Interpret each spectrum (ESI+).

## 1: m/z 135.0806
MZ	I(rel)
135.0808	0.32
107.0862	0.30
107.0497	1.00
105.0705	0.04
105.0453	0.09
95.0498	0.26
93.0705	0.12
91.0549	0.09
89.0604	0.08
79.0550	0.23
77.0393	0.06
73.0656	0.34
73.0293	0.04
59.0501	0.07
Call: The ion is C9H11O+. RT 695 s.
Assigned peaks: 135.0808 = precursor; 107.0862 = C8H11+ (loss of CO); 107.0497 = C7H7O+ (loss of C2H4); 105.0705 = C8H9+ (loss of CH2O); 95.0498 = C6H7O+ (loss of C3H4); 93.0705 = C7H9+ (loss of C2H2O); 91.0549 = C7H7+ (loss of C2H4O); 79.0550 = C6H7+ (loss of C3H4O); 77.0393 = C6H5+ (loss of C3H6O); 59.0501 = C3H7O+ (loss of C6H4)

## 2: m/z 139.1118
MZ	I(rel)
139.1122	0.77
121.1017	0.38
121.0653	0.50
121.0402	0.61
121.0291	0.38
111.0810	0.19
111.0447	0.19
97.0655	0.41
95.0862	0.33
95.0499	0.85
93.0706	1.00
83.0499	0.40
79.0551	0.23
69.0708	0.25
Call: The ion is C9H15O+. RT 695 s.
Assigned peaks: 139.1122 = precursor; 121.1017 = C9H13+ (loss of H2O); 111.0810 = C7H11O+ (loss of C2H4); 97.0655 = C6H9O+ (loss of C3H6); 95.0862 = C7H11+ (loss of C2H4O); 95.0499 = C6H7O+ (loss of C3H8); 93.0706 = C7H9+ (loss of C2H6O); 83.0499 = C5H7O+ (loss of C4H8); 79.0551 = C6H7+ (loss of C3H8O); 69.0708 = C5H9+ (loss of C4H6O)

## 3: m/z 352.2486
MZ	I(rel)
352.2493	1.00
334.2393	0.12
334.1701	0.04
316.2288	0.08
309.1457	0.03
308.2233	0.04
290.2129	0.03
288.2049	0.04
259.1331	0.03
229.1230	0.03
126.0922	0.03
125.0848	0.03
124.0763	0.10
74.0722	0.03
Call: The ion is C20H34NO4+. RT 696 s.
Assigned peaks: 352.2493 = precursor; 334.2393 = C20H32NO3+ (loss of H2O); 316.2288 = C20H30NO2+ (loss of 2 H2O); 308.2233 = C18H30NO3+ (loss of C2H4O); 290.2129 = C18H28NO2+ (loss of C2H6O2); 126.0922 = C7H12NO+; 124.0763 = C7H10NO+

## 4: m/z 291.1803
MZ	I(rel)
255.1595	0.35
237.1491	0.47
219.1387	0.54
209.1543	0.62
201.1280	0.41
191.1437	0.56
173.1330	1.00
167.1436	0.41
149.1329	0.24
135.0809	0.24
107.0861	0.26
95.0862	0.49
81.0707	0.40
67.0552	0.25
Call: Likely formula C14H26O6 ([M+H]+, ion C14H27O6+). RT 696 s.
Assigned peaks: 255.1595 = C14H23O4+ (loss of 2 H2O); 237.1491 = C14H21O3+ (loss of 3 H2O); 219.1387 = C14H19O2+ (loss of H8O4); 209.1543 = C13H21O2+ (loss of CH6O4); 201.1280 = C14H17O+ (loss of H10O5); 191.1437 = C13H19O+; 173.1330 = C13H17+; 167.1436 = C11H19O+; 149.1329 = C11H17+; 135.0809 = C9H11O+; 107.0861 = C8H11+; 95.0862 = C7H11+; 81.0707 = C6H9+; 67.0552 = C5H7+
Possible structures for C14H26O6 [M+H]+ (probability): O=C(O)CC(O)CCCCCCCCC(O)CC(=O)O (in silico) (7%); not listed (93%)

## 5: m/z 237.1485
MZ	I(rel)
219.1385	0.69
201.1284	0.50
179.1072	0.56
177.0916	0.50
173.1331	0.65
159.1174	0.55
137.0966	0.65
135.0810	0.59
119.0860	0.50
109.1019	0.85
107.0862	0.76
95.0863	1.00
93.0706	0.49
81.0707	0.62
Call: Formula only (level 4): ion C14H21O3+; adduct uncertain. Co-elutes with scan 4, which gives this ion as a fragment: possibly formed in the source. RT 697 s.
Assigned peaks: 219.1385 = C14H19O2+ (loss of H2O); 201.1284 = C14H17O+ (loss of 2 H2O); 179.1072 = C11H15O2+ (loss of C3H6O); 177.0916 = C11H13O2+ (loss of C3H8O); 173.1331 = C13H17+ (loss of CH2O2 + H2O); 159.1174 = C12H15+ (loss of C2H6O3); 137.0966 = C9H13O+; 135.0810 = C9H11O+; 119.0860 = C9H11+; 109.1019 = C8H13+; 107.0862 = C8H11+; 95.0863 = C7H11+; 93.0706 = C7H9+; 81.0707 = C6H9+

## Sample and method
Source given for the study: C57BL/6
Mass spectrometer: Q-Exactive
Study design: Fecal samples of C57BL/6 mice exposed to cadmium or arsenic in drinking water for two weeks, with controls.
Method: nanoLC Q-Exactive positive DDA
Study: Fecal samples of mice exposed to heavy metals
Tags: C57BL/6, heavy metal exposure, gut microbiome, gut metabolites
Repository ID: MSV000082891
